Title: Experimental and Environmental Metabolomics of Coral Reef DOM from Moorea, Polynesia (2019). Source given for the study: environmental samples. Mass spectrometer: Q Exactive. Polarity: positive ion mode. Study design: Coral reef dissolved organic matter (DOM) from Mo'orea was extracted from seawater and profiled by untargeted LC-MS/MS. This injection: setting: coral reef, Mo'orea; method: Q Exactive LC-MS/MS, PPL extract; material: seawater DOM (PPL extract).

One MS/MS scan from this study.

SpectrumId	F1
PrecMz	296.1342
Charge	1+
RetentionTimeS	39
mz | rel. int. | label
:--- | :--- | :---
264.108 | 999 | C10H18NO7+ loss of CH4O
102.055 | 543 | C4H8NO2+ loss of C7H14O6
246.097 | 369 | C10H16NO6+ loss of CH6O2
85.029 | 278 | C4H5O2+
126.055 | 276 | C6H8NO2+ loss of C5H14O6
97.029 | 274 | C5H5O2+ loss of C6H17NO6
87.044 | 251 | C4H7O2+
127.039 | 242 | C6H7O3+ loss of C5H15NO5
132.066 | 242 | C5H10NO3+ loss of C6H12O5
116.071 | 217 | C5H10NO2+ loss of C6H12O6
194.103 | 209 | C7H16NO5+ loss of C4H6O3
278.121 | 199 | 
84.045 | 195 | C4H6NO+
103.039 | 187 | C4H7O3+ loss of C7H15NO5
Call: Ion C11H22NO8+, likely [M+H]+ of C11H21NO8; structure open. Estimated probability 0.97.
